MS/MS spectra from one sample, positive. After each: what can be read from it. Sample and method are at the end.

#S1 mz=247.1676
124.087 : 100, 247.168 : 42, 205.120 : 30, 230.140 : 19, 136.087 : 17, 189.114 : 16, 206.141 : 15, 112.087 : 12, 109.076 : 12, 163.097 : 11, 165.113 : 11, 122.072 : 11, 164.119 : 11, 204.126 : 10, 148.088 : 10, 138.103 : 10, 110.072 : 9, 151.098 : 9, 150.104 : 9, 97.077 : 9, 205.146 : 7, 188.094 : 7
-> Composition C12H19N6+; not identified further. This ion alone may not settle the call. Confidence 0.90. Retention time: 11.1 min.
Annotated peaks: 97.077 = C5H9N2+; 109.076 = C6H9N2+; 110.072 = C5H8N3+; 112.087 = C5H10N3+; 122.072 = C6H8N3+; 124.087 = C6H10N3+; 136.087 = C7H10N3+; 138.103 = C7H12N3+; 148.088 = C8H10N3+; 150.104 = C8H12N3+; 151.098 = C7H11N4+; 164.119 = C9H14N3+; 165.113 = C8H13N4+; 188.094 = C9H10N5+; 189.114 = C10H13N4+; 204.126 = C10H14N5+; 205.120 = C9H13N6+; 205.146 = C11H17N4+; 206.141 = C10H16N5+; 230.140 = C12H16N5+; 247.168 = precursor

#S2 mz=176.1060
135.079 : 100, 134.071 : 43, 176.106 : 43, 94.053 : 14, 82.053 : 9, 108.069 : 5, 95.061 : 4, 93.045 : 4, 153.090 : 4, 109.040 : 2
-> Unassigned. Retention time: 11.2 min.

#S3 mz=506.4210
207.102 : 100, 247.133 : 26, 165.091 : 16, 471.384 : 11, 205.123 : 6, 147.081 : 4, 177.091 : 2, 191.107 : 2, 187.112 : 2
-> Composition C31H56NO4+; not identified further. Likely class: Prenol lipids. Confidence 1.00. Retention time: 11.5 min.
Annotated peaks: 165.091 = C10H13O2+; 205.123 = C13H17O2+; 207.102 = C12H15O3+; 247.133 = C15H19O3+; 471.384 = C31H51O3+

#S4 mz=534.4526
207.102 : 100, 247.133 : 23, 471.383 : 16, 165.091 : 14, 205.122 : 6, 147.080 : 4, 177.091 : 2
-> Composition C33H60NO4+; not identified further. Likely class: Prenol lipids. Confidence 0.99. Retention time: 11.5 min.
Annotated peaks: 165.091 = C10H13O2+; 205.122 = C13H17O2+; 207.102 = C12H15O3+; 247.133 = C15H19O3+; 471.383 = C31H51O3+

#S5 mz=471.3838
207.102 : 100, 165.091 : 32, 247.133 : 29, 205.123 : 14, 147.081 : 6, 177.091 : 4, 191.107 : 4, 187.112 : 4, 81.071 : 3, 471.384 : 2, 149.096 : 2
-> Composition C31H51O3+; not identified further. Confidence 1.00. Retention time: 11.5 min.
Annotated peaks: 147.081 = C10H11O+; 165.091 = C10H13O2+; 177.091 = C11H13O2+; 191.107 = C12H15O2+; 205.123 = C13H17O2+; 207.102 = C12H15O3+; 247.133 = C15H19O3+; 471.384 = precursor

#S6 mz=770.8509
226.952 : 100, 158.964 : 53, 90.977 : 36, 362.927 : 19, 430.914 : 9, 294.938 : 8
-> Unknown. Retention time: 11.7 min.

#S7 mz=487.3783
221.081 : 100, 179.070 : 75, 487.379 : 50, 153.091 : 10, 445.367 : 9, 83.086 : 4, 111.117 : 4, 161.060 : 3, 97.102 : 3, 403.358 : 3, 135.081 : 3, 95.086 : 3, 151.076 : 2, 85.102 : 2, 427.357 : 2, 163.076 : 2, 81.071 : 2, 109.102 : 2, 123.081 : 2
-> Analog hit: alpha-TOCHOPHERYL ACETATE | CC(=O)Oc1c(C)c(C)c2c(c1C)CCC(C)(CCCC(C)CCCC(C)CCCC(C)C)O2 | [M+H]+ | delta +13.9793 | +O -H2. So [M+H]+ of C31H50O4. The link is tentative. Retention time: 11.8 min.
Annotated peaks: 81.071 = C6H9+; 83.086 = C6H11+; 85.102 = C6H13+; 95.086 = C7H11+; 97.102 = C7H13+; 109.102 = C8H13+; 111.117 = C8H15+; 123.081 = C8H11O+; 135.081 = C9H11O+; 151.076 = C9H11O2+; 153.091 = C9H13O2+; 161.060 = C10H9O2+; 163.076 = C10H11O2+; 179.070 = C10H11O3+; 221.081 = C12H13O4+; 487.379 = precursor

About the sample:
Species: Mus musculus
Mass spectrometer: Q Exactive
Sample metadata: health: healthy; extract: methanol-water (4:1); method: C18 reverse phase, positive ESI, Q Exactive; material: feces
Dataset: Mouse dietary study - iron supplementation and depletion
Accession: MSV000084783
